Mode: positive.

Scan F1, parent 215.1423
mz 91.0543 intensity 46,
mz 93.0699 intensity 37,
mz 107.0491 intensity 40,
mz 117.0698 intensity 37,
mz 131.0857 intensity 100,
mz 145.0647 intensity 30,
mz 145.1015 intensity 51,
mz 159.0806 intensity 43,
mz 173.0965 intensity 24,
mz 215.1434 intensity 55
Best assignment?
Composition C15H19O+; not identified further. (p = 1.00). Elutes at 22.3 min.
Peak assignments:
  91.0543 C7H7+ (loss of C8H12O)
  93.0699 C7H9+ (loss of C8H10O)
  107.0491 C7H7O+ (loss of C8H12)
  117.0698 C9H9+ (loss of C6H10O)
  131.0857 C10H11+ (loss of C5H8O)
  145.0647 C10H9O+ (loss of C5H10)
  145.1015 C11H13+ (loss of C4H6O)
  159.0806 C11H11O+ (loss of C4H8)
  173.0965 C12H13O+ (loss of C3H6)
  215.1434 C15H19O+ (precursor)

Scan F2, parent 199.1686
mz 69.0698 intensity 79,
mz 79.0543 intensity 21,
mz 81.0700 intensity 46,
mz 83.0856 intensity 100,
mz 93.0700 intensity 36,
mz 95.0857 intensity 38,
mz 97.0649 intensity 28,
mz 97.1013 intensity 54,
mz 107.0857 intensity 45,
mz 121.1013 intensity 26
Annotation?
Composition C12H23O2+; not identified further. (p = 1.00). Elutes at 22.4 min.
Peak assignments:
  69.0698 C5H9+ (loss of C7H14O2)
  79.0543 C6H7+ (loss of C6H16O2)
  81.0700 C6H9+ (loss of C6H14O2)
  83.0856 C6H11+ (loss of C6H12O2)
  93.0700 C7H9+ (loss of C5H14O2)
  95.0857 C7H11+ (loss of C5H12O2)
  97.0649 C6H9O+ (loss of C6H14O)
  97.1013 C7H13+ (loss of C5H10O2)
  107.0857 C8H11+ (loss of C4H12O2)
  121.1013 C9H13+ (loss of C3H10O2)
Structure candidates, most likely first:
  0.30 5-Dodecanolide, CCCCCCCC1CCCC(=O)O1 as [M+H]+
  0.03 3-hydroxylauric acid, CCCCCCCCCC(O)CC(=O)O as [M+H-H2O]+
  0.67 not listed

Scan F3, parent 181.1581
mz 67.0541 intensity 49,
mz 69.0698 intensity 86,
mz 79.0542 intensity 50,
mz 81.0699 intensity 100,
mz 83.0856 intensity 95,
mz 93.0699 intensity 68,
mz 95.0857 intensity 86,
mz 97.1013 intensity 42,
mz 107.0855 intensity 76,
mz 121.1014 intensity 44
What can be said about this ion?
Composition C12H21O+; not identified further. (p = 1.00). Elutes at 22.4 min.
Peak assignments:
  67.0541 C5H7+ (loss of C7H14O)
  69.0698 C5H9+ (loss of C7H12O)
  79.0542 C6H7+ (loss of C6H14O)
  81.0699 C6H9+ (loss of C6H12O)
  83.0856 C6H11+ (loss of C6H10O)
  93.0699 C7H9+ (loss of C5H12O)
  95.0857 C7H11+ (loss of C5H10O)
  97.1013 C7H13+ (loss of C5H8O)
  107.0855 C8H11+ (loss of C4H10O)
  121.1014 C9H13+ (loss of C3H8O)

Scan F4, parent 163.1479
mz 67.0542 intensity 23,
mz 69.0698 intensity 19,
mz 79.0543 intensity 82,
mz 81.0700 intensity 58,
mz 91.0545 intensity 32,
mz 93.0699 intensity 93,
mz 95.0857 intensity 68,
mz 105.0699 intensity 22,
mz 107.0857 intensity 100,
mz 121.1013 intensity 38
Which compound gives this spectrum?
Composition C12H19+; not identified further. (p = 1.00). Elutes at 22.5 min.
Peak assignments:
  67.0542 C5H7+ (loss of C7H12)
  69.0698 C5H9+ (loss of C7H10)
  79.0543 C6H7+ (loss of C6H12)
  81.0700 C6H9+ (loss of C6H10)
  91.0545 C7H7+ (loss of C5H12)
  93.0699 C7H9+ (loss of C5H10)
  95.0857 C7H11+ (loss of C5H8)
  105.0699 C8H9+ (loss of C4H10)
  107.0857 C8H11+ (loss of C4H8)
  121.1013 C9H13+ (loss of C3H6)

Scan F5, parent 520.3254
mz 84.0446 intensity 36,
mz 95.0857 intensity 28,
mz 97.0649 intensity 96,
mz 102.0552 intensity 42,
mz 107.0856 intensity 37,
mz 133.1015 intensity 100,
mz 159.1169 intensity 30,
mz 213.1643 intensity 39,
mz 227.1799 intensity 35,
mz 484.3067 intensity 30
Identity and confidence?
Likely formula C29H45NO7 ([M+H]+, ion C29H46NO7+). (p = 0.80). Elutes at 22.7 min.
Peak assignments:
  84.0446 C4H6NO+
  95.0857 C7H11+
  97.0649 C6H9O+
  102.0552 C4H8NO2+
  107.0856 C8H11+
  133.1015 C10H13+
  159.1169 C12H15+
  213.1643 C16H21+
  227.1799 C17H23+
  484.3067 C29H42NO5+ (loss of 2 H2O)
Structure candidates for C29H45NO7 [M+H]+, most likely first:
  0.08 COC(=O)CCC(C)C1CCC2C3C(=NO)CC4CC(OC(C)=O)CCC4(C)C3CC(OC(C)=O)C12C
  0.08 CC(O)C(NC(=O)CCC(C)C1CCC2C3C(C=O)CC4CC(=O)CCC4(C)C3CC(O)C12C)C(=O)O (in silico)
  0.84 not listed

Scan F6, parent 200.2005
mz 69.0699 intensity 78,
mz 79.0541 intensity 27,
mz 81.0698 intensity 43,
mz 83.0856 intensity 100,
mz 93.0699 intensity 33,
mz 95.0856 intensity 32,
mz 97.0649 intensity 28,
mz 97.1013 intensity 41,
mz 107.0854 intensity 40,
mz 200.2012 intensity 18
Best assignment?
Composition C12H26NO+; not identified further. (p = 0.98). Elutes at 22.7 min.
Peak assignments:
  69.0699 C5H9+ (loss of C7H17NO)
  79.0541 C6H7+ (loss of C6H19NO)
  81.0698 C6H9+ (loss of C6H17NO)
  83.0856 C6H11+ (loss of C6H15NO)
  93.0699 C7H9+ (loss of C5H17NO)
  95.0856 C7H11+ (loss of C5H15NO)
  97.0649 C6H9O+ (loss of C6H17N)
  97.1013 C7H13+ (loss of C5H13NO)
  107.0854 C8H11+ (loss of C4H15NO)
  200.2012 C12H26NO+ (precursor)

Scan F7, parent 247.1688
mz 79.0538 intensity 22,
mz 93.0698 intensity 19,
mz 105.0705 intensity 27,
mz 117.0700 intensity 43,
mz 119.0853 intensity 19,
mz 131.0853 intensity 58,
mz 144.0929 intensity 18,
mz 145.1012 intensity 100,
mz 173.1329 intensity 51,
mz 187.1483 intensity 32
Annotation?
Composition C16H23O2+; not identified further. (p = 1.00). Elutes at 22.8 min.
Peak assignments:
  79.0538 C6H7+ (loss of C10H16O2)
  93.0698 C7H9+ (loss of C9H14O2)
  105.0705 C8H9+ (loss of C8H14O2)
  117.0700 C9H9+ (loss of C7H14O2)
  119.0853 C9H11+ (loss of C7H12O2)
  131.0853 C10H11+ (loss of C6H12O2)
  144.0929 C11H12+•
  145.1012 C11H13+ (loss of C5H10O2)
  173.1329 C13H17+ (loss of C3H6O2)
  187.1483 C14H19+ (loss of C2H4O2)

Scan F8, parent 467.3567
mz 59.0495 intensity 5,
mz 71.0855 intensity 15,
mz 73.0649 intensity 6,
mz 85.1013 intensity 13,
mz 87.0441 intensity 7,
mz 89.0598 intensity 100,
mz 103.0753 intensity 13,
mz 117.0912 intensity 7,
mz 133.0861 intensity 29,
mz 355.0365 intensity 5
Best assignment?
Likely formula C24H50O8 ([M+H]+, ion C24H51O8+). Class: Organooxygen compounds. (p = 0.92). Elutes at 23.1 min.
Peak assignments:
  59.0495 C3H7O+
  71.0855 C5H11+
  73.0649 C4H9O+
  85.1013 C6H13+
  87.0441 C4H7O2+
  89.0598 C4H9O2+
  103.0753 C5H11O2+
  117.0912 C6H13O2+
  133.0861 C6H13O3+
Structure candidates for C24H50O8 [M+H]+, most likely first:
  0.47 CCCCCCCCCCOCCOCCOCCOCCOCCOCCOCCO
  0.53 not listed

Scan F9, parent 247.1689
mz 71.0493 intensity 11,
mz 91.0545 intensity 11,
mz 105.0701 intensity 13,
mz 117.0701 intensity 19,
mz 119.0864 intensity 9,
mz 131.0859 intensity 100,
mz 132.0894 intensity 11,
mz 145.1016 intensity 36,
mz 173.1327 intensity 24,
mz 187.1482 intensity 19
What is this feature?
Composition C16H23O2+; not identified further. (p = 1.00). Elutes at 23.2 min.
Peak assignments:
  71.0493 C4H7O+ (loss of C12H16O)
  91.0545 C7H7+ (loss of C9H16O2)
  105.0701 C8H9+ (loss of C8H14O2)
  117.0701 C9H9+ (loss of C7H14O2)
  119.0864 C9H11+ (loss of C7H12O2)
  131.0859 C10H11+ (loss of C6H12O2)
  145.1016 C11H13+ (loss of C5H10O2)
  173.1327 C13H17+ (loss of C3H6O2)
  187.1482 C14H19+ (loss of C2H4O2)

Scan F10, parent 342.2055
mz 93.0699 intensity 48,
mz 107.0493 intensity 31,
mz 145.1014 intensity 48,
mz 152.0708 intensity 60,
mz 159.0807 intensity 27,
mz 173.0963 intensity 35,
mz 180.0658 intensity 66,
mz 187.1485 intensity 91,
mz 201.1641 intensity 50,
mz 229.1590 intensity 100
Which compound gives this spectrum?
Best ion formula, uncertain: C21H28NO3+. (p = 0.90). Elutes at 23.4 min.
Peak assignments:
  93.0699 C7H9+
  107.0493 C7H7O+
  145.1014 C11H13+ (loss of C10H15NO3)
  152.0708 C8H10NO2+ (loss of C13H18O)
  159.0807 C11H11O+ (loss of C10H17NO2)
  173.0963 C12H13O+ (loss of C9H15NO2)
  180.0658 C9H10NO3+ (loss of C12H18)
  187.1485 C14H19+ (loss of C7H9NO3)
  201.1641 C15H21+ (loss of C6H7NO3)
  229.1590 C16H21O+ (loss of C5H7NO2)

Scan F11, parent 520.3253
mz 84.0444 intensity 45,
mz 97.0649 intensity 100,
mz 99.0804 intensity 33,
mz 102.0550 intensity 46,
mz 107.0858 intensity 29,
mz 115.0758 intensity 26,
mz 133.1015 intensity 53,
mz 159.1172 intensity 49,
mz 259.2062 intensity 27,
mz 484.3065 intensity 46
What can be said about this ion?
Likely formula C29H45NO7 ([M+H]+, ion C29H46NO7+). (p = 0.81). Elutes at 23.5 min.
Peak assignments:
  84.0444 C4H6NO+
  97.0649 C6H9O+
  99.0804 C6H11O+
  102.0550 C4H8NO2+
  107.0858 C8H11+
  115.0758 C6H11O2+
  133.1015 C10H13+
  159.1172 C12H15+
  259.2062 C18H27O+
  484.3065 C29H42NO5+ (loss of 2 H2O)
Structure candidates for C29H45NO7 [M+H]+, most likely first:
  0.08 COC(=O)CCC(C)C1CCC2C3C(=NO)CC4CC(OC(C)=O)CCC4(C)C3CC(OC(C)=O)C12C
  0.08 CC(O)C(NC(=O)CCC(C)C1CCC2C3C(C=O)CC4CC(=O)CCC4(C)C3CC(O)C12C)C(=O)O (in silico)
  0.84 not listed

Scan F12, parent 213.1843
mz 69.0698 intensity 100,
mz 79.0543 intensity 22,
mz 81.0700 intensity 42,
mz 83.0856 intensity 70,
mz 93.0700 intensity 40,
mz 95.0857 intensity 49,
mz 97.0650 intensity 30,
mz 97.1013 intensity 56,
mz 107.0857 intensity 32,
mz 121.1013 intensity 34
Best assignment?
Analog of FA 14:1; mass difference -14.0157, -CH2. Ion C13H25O2+, neutral C13H24O2. Suggests one CH2 fewer (demethylated form or lower homolog). Elutes at 24.0 min.
Peak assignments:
  69.0698 C5H9+ (loss of C8H16O2)
  79.0543 C6H7+ (loss of C7H18O2)
  81.0700 C6H9+ (loss of C7H16O2)
  83.0856 C6H11+ (loss of C7H14O2)
  93.0700 C7H9+ (loss of C6H16O2)
  95.0857 C7H11+ (loss of C6H14O2)
  97.0650 C6H9O+ (loss of C7H16O)
  97.1013 C7H13+ (loss of C6H12O2)
  107.0857 C8H11+ (loss of C5H14O2)

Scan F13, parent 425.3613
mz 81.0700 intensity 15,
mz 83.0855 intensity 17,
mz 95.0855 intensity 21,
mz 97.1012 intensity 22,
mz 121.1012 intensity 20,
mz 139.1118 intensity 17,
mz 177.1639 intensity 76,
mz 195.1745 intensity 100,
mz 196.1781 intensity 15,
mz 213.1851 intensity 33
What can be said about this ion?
Composition C26H49O4+; not identified further. (p = 0.98). Elutes at 24.1 min.
Peak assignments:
  81.0700 C6H9+
  83.0855 C6H11+
  95.0855 C7H11+
  97.1012 C7H13+
  121.1012 C9H13+
  139.1118 C9H15O+
  177.1639 C13H21+
  195.1745 C13H23O+
  213.1851 C13H25O2+

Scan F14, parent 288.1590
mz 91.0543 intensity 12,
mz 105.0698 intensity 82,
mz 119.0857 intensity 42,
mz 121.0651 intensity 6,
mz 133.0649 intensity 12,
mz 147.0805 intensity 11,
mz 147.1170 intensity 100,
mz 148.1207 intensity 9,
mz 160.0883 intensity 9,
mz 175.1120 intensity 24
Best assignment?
Composition C17H22NO3+; not identified further. (p = 1.00). Elutes at 24.1 min.
Peak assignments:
  91.0543 C7H7+ (loss of C10H15NO3)
  105.0698 C8H9+ (loss of C9H13NO3)
  119.0857 C9H11+ (loss of C8H11NO3)
  121.0651 C8H9O+ (loss of C9H13NO2)
  133.0649 C9H9O+ (loss of C8H13NO2)
  147.0805 C10H11O+ (loss of C7H11NO2)
  147.1170 C11H15+ (loss of C6H7NO3)
  175.1120 C12H15O+ (loss of C5H7NO2)

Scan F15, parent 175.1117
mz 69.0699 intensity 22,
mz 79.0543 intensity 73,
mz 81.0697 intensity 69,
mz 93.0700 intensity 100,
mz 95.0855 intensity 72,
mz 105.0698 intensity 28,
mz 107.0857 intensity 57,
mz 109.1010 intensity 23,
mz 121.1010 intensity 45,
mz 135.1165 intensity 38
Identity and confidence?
Composition C12H15O+; not identified further. (p = 0.97) May be an in-source fragment of F14. Elutes at 24.1 min.
Peak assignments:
  69.0699 C5H9+ (loss of C7H6O)
  79.0543 C6H7+ (loss of C6H8O)
  81.0697 C6H9+ (loss of C6H6O)
  93.0700 C7H9+ (loss of C5H6O)
  95.0855 C7H11+ (loss of C5H4O)
  105.0698 C8H9+ (loss of C4H6O)
  107.0857 C8H11+ (loss of C4H4O)
  109.1010 C8H13+ (loss of C4H2O)
  121.1010 C9H13+ (loss of C3H2O)

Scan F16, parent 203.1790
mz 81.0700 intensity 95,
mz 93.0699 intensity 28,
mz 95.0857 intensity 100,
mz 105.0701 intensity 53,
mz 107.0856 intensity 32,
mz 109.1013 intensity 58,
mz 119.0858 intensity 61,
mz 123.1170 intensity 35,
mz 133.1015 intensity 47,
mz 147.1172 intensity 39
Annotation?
Composition C15H23+; not identified further. (p = 1.00). Elutes at 24.8 min.
Peak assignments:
  81.0700 C6H9+ (loss of C9H14)
  93.0699 C7H9+ (loss of C8H14)
  95.0857 C7H11+ (loss of C8H12)
  105.0701 C8H9+ (loss of C7H14)
  107.0856 C8H11+ (loss of C7H12)
  109.1013 C8H13+ (loss of C7H10)
  119.0858 C9H11+ (loss of C6H12)
  123.1170 C9H15+ (loss of C6H8)
  133.1015 C10H13+ (loss of C5H10)
  147.1172 C11H15+ (loss of C4H8)

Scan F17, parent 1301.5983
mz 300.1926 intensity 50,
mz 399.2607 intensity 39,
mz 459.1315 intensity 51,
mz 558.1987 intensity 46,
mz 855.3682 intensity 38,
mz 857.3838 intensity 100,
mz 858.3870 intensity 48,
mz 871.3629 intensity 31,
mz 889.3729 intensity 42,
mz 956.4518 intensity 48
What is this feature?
Unknown. Elutes at 25.0 min.

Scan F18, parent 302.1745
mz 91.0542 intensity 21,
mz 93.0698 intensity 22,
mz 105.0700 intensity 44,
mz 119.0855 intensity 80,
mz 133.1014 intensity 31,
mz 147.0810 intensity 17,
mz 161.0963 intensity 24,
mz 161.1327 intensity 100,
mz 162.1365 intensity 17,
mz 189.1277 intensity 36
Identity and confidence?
Composition C18H24NO3+; not identified further. (p = 0.99). Elutes at 25.2 min.
Peak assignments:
  91.0542 C7H7+
  93.0698 C7H9+
  105.0700 C8H9+ (loss of C10H15NO3)
  119.0855 C9H11+ (loss of C9H13NO3)
  133.1014 C10H13+ (loss of C8H11NO3)
  147.0810 C10H11O+ (loss of C8H13NO2)
  161.0963 C11H13O+ (loss of C7H11NO2)
  161.1327 C12H17+ (loss of C6H7NO3)
  189.1277 C13H17O+ (loss of C5H7NO2)

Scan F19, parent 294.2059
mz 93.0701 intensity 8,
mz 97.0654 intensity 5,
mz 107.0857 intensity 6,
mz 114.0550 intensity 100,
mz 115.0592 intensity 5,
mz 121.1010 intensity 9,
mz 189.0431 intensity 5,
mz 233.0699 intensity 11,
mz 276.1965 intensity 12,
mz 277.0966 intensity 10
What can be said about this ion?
Composition C17H28NO3+; not identified further. (p = 1.00). Elutes at 26.2 min.
Peak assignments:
  93.0701 C7H9+
  97.0654 C6H9O+ (loss of C11H19NO2)
  107.0857 C8H11+ (loss of C9H17NO3)
  114.0550 C5H8NO2+ (loss of C12H20O)
  121.1010 C9H13+ (loss of C8H15NO3)
  276.1965 C17H26NO2+ (loss of H2O)

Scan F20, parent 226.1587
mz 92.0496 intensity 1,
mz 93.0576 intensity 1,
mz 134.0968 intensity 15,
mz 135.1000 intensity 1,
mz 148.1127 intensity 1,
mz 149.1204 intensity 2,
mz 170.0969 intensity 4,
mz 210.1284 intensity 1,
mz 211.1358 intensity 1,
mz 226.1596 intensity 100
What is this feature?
Composition C16H20N+; not identified further. Class: Benzene and substituted derivatives. (p = 1.00). Elutes at 26.4 min.
Peak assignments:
  92.0496 C6H6N+ (loss of C10H14)
  134.0968 C9H12N+ (loss of C7H8)
  148.1127 C10H14N+ (loss of C6H6)
  149.1204 C10H15N+•
  170.0969 C12H12N+ (loss of C4H8)
  210.1284 C15H16N+ (loss of CH4)
  226.1596 C16H20N+ (precursor)

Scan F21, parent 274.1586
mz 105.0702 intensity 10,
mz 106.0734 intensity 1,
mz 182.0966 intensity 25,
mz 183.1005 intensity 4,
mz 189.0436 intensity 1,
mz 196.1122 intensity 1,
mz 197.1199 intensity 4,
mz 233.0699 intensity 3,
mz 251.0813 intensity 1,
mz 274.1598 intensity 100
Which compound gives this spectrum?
Likely formula C20H19N ([M+H]+, ion C20H20N+). Class: Benzene and substituted derivatives. (p = 0.97). Elutes at 26.6 min.
Peak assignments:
  105.0702 C8H9+ (loss of C12H11N)
  182.0966 C13H12N+ (loss of C7H8)
  196.1122 C14H14N+ (loss of C6H6)
  197.1199 C14H15N+•
  274.1598 C20H20N+ (precursor)

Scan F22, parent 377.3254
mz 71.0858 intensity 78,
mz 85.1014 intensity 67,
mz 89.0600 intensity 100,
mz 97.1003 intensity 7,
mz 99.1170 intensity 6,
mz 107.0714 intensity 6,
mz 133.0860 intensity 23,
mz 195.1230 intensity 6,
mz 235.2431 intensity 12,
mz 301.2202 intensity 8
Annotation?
Likely formula C21H44O5 ([M+H]+, ion C21H45O5+). Class: Organooxygen compounds. (p = 0.98). Elutes at 26.8 min.
Peak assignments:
  71.0858 C5H11+
  85.1014 C6H13+
  99.1170 C7H15+
  107.0714 C4H11O3+
  195.1230 C8H19O5+ (loss of C13H26)
Structure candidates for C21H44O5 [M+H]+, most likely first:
  0.13 2-[2-[2-(2-tridecoxyethoxy)ethoxy]ethoxy]ethanol, CCCCCCCCCCCCCOCCOCCOCCOCCO
  0.87 not listed

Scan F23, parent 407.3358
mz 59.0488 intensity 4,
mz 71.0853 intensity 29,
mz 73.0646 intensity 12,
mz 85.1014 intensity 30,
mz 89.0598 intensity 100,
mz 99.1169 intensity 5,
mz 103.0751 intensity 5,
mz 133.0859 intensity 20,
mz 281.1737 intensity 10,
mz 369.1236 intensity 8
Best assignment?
Formula C22H46O6, ion [M+H]+. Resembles Laureth-5 (CCCCCCCCCCCCOCCOCCOCCOCCOCCO) but not peak for peak; possibly an isomer. Chain, branch and double-bond positions are not determined. (Organic oxygen compounds / Organooxygen compounds). Elutes at 27.0 min.
Peak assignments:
  71.0853 C5H11+
  73.0646 C4H9O+
  85.1014 C6H13+
  99.1169 C7H15+

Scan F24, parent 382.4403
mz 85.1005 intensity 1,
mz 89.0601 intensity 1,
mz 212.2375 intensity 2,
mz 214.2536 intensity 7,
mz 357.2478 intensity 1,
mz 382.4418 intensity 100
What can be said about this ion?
Composition C26H56N+; not identified further. Class: Organonitrogen compounds. (p = 1.00). Elutes at 27.3 min.
Peak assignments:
  85.1005 C6H13+
  212.2375 C14H30N+ (loss of C12H26)
  214.2536 C14H32N+ (loss of C12H24)
  382.4418 C26H56N+ (precursor)

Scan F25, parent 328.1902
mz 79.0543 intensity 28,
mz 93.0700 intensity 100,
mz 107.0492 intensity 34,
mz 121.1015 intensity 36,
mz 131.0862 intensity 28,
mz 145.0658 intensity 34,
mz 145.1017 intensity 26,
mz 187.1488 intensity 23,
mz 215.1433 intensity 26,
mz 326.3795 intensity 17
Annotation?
Best ion formula, uncertain: C20H26NO3+. (p = 0.87). Elutes at 27.4 min.
Peak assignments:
  79.0543 C6H7+
  93.0700 C7H9+
  107.0492 C7H7O+
  121.1015 C9H13+
  131.0862 C10H11+ (loss of C10H15NO3)
  145.0658 C10H9O+ (loss of C10H17NO2)
  145.1017 C11H13+ (loss of C9H13NO3)
  187.1488 C14H19+ (loss of C6H7NO3)
  215.1433 C15H19O+ (loss of C5H7NO2)

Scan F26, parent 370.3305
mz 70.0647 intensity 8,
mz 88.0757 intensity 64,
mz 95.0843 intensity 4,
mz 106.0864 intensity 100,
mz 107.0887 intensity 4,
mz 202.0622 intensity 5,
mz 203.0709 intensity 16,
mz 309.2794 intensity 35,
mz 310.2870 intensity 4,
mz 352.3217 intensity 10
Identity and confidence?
Tentative: FA 18:1 amide of diethanolamine (C22H43NO3, [M+H]+). Compound class: N-acyl amide. Elutes at 27.7 min.
Peak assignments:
  70.0647 C4H8N+
  88.0757 C4H10NO+
  106.0864 C4H12NO2+
  309.2794 C20H37O2+ (loss of C2H7NO)
  352.3217 C22H42NO2+ (loss of H2O)

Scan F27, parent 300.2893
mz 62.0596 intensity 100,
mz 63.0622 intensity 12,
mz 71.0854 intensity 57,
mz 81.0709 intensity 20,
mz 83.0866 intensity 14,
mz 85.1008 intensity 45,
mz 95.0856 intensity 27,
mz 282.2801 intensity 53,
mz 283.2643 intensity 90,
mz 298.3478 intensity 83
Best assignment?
[M+H]+ of NAE 16:0, C18H37NO2 (rule-based lipid annotation). Branching and the place of the chain on the backbone are not determined. Elutes at 27.8 min.
Peak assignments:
  62.0596 C2H8NO+
  71.0854 C5H11+
  81.0709 C6H9+
  83.0866 C6H11+
  85.1008 C6H13+
  95.0856 C7H11+
  282.2801 C18H36NO+ (loss of H2O)
  283.2643 C18H35O2+ (loss of NH3)

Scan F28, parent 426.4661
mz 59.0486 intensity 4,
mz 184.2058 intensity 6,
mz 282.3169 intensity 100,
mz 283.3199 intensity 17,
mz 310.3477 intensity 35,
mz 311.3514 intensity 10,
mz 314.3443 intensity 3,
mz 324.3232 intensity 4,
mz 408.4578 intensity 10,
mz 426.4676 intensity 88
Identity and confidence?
Composition C28H60NO+; not identified further. (p = 0.99). Elutes at 27.9 min.
Peak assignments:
  184.2058 C12H26N+
  282.3169 C19H40N+ (loss of C9H20O)
  310.3477 C21H44N+ (loss of C7H16O)
  408.4578 C28H58N+ (loss of H2O)
  426.4676 C28H60NO+ (precursor)
Structure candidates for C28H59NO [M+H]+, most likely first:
  0.21 CCCCCCCCCC[N+]([O-])(CCCCCCCC)CCCCCCCCCC (in silico)
  0.79 not listed

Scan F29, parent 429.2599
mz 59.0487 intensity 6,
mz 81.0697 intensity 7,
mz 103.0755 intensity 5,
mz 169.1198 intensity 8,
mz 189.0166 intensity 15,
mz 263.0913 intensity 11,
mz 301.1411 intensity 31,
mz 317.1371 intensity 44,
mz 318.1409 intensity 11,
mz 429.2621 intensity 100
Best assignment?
Likely formula C24H38O5 ([M+Na]+, ion C24H38NaO5+). Class: Benzene and substituted derivatives. (p = 0.97). Elutes at 28.3 min.
Peak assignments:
  59.0487 C3H7O+
  81.0697 C6H9+
  103.0755 C5H11O2+
  169.1198 C8H18NaO2+
  189.0166 C8H6NaO4+
  301.1411 C16H22NaO4+ (loss of C8H16O)
  317.1371 C16H22NaO5+ (loss of C8H16)
  429.2621 C24H38NaO5+ (precursor)

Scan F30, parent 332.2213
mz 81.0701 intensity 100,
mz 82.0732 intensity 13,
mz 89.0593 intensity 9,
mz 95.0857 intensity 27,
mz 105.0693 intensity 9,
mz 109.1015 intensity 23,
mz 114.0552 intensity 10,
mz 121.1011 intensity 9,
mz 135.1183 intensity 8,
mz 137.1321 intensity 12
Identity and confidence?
Composition C20H30NO3+; not identified further. (p = 0.99). Elutes at 28.4 min.
Peak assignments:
  81.0701 C6H9+
  95.0857 C7H11+
  105.0693 C8H9+
  109.1015 C8H13+
  114.0552 C5H8NO2+
  121.1011 C9H13+
  137.1321 C10H17+ (loss of C10H13NO3)

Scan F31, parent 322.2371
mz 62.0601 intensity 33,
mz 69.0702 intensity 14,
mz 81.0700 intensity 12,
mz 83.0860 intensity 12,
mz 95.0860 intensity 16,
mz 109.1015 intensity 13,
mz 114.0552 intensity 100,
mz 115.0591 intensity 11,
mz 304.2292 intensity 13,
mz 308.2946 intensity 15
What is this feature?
Composition C19H32NO3+; not identified further. (p = 1.00). Elutes at 28.5 min.
Peak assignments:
  62.0601 C2H8NO+
  69.0702 C5H9+
  81.0700 C6H9+
  83.0860 C6H11+
  95.0860 C7H11+
  109.1015 C8H13+
  114.0552 C5H8NO2+

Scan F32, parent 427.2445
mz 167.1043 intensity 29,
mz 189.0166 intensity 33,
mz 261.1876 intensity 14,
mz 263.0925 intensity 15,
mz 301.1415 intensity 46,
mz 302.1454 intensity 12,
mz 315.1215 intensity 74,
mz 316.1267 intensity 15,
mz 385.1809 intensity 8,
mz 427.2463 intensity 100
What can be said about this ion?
Likely formula C24H36O5 ([M+Na]+, ion C24H36NaO5+). Class: Benzene and substituted derivatives. (p = 0.91). Elutes at 29.1 min.
Peak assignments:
  167.1043 C8H16NaO2+
  189.0166 C8H6NaO4+
  263.0925 C14H15O5+ (loss of C10H21Na)
  301.1415 C16H22NaO4+ (loss of C8H14O)
  315.1215 C16H20NaO5+ (loss of C8H16)
  427.2463 C24H36NaO5+ (precursor)
Structure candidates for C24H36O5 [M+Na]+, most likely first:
  0.08 CCCCC(CC)COC(=O)c1ccccc1C(=O)OCC(CC)CCC(C)=O (in silico)
  0.05 2-O-octanoyl 1-O-octyl benzene-1,2-dicarboxylate, CCCCCCCCOC(=O)c1ccccc1C(=O)OC(=O)CCCCCCC
  0.87 not listed

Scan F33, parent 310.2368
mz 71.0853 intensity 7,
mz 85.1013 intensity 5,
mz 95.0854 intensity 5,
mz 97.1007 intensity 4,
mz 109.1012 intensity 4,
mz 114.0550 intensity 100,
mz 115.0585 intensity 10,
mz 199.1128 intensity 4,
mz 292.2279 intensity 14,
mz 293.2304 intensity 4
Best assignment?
Likely formula C18H31NO3 ([M+H]+, ion C18H32NO3+). (p = 0.94). Elutes at 29.2 min.
Peak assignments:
  71.0853 C5H11+
  85.1013 C6H13+
  95.0854 C7H11+
  114.0550 C5H8NO2+ (loss of C13H24O)
  292.2279 C18H30NO2+ (loss of H2O)
Structure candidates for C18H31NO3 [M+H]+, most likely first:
  0.08 CC(C)CCCCCCCCCC(O)=C1C(=O)CN(C)C1=O (in silico)
  0.06 CCCCCCCCCCCCC(O)=C1C(=O)CN(C)C1=O (in silico)
  0.05 CCCCCCCCC(C)CCC(O)=C1C(=O)CN(C)C1=O
  0.05 CCC(C)CCCCCCCCC(O)=C1C(=O)CN(C)C1=O (in silico)
  0.76 not listed

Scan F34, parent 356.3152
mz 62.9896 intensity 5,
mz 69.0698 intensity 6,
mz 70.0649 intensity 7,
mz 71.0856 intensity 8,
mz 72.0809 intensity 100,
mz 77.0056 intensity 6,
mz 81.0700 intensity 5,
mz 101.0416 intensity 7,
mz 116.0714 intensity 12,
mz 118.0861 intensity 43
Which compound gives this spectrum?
Likely formula C21H41NO3 ([M+H]+, ion C21H42NO3+). Class: Carboxylic acids and derivatives. (p = 0.97). Elutes at 29.5 min.
Peak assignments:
  69.0698 C5H9+
  70.0649 C4H8N+
  71.0856 C5H11+
  72.0809 C4H10N+
  81.0700 C6H9+
  116.0714 C5H10NO2+
  118.0861 C5H12NO2+

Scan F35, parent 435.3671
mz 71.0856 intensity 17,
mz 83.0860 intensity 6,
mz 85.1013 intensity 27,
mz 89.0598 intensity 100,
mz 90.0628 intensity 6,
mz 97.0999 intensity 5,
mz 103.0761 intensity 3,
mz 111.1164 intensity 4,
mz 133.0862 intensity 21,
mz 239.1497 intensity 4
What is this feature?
Likely formula C24H50O6 ([M+H]+, ion C24H51O6+). Class: Organooxygen compounds. (p = 0.95). Elutes at 30.4 min.
Peak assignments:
  71.0856 C5H11+
  83.0860 C6H11+
  85.1013 C6H13+
Structure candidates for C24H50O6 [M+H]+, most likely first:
  0.30 CCCCCCCCCCCCCCOCCOCCOCCOCCOCCO
  0.70 not listed

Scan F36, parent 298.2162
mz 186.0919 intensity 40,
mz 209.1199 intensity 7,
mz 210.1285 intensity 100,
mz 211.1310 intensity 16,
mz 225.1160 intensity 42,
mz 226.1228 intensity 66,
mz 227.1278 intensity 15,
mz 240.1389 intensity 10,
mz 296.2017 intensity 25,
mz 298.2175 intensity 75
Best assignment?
Likely formula C20H27NO ([M+H]+, ion C20H28NO+). Class: Benzene and substituted derivatives. (p = 0.99). Elutes at 30.4 min.
Peak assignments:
  186.0919 C12H12NO+ (loss of C8H16)
  210.1285 C15H16N+ (loss of C5H12O)
  226.1228 C15H16NO+ (loss of C5H12)
  240.1389 C16H18NO+ (loss of C4H10)
  298.2175 C20H28NO+ (precursor)

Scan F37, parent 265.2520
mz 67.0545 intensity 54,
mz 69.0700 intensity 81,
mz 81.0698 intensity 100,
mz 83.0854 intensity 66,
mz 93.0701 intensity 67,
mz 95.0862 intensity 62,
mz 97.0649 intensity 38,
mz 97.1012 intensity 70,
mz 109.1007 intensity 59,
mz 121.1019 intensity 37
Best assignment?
Composition C18H33O+; not identified further. Class: Fatty Acyls. (p = 1.00). Elutes at 30.5 min.
Peak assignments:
  67.0545 C5H7+ (loss of C13H26O)
  69.0700 C5H9+ (loss of C13H24O)
  81.0698 C6H9+ (loss of C12H24O)
  83.0854 C6H11+ (loss of C12H22O)
  93.0701 C7H9+ (loss of C11H24O)
  95.0862 C7H11+ (loss of C11H22O)
  97.0649 C6H9O+ (loss of C12H24)
  97.1012 C7H13+ (loss of C11H20O)
  109.1007 C8H13+ (loss of C10H20O)
  121.1019 C9H13+ (loss of C9H20O)

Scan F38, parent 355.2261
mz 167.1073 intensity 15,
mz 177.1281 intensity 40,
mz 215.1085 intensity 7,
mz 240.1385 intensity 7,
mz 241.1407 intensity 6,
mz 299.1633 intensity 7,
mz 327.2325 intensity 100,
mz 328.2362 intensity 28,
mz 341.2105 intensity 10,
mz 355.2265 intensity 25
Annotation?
Composition C23H31O3+; not identified further. (p = 0.94). Elutes at 31.1 min.
Peak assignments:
  167.1073 C10H15O2+ (loss of C13H16O)
  177.1281 C12H17O+ (loss of C11H14O2)
  327.2325 C22H31O2+ (loss of CO)
  341.2105 C22H29O3+ (loss of CH2)
  355.2265 C23H31O3+ (precursor)

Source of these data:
Organism: Streptomyces
Acquired on: maXis
Preparation in this study: Cultures grown in DMBgly, KsB, MM9 or R4 media; extracts analysed by LC-MS/MS on a maXis qTOF.
Strain: DH12
Medium: R4
Dataset: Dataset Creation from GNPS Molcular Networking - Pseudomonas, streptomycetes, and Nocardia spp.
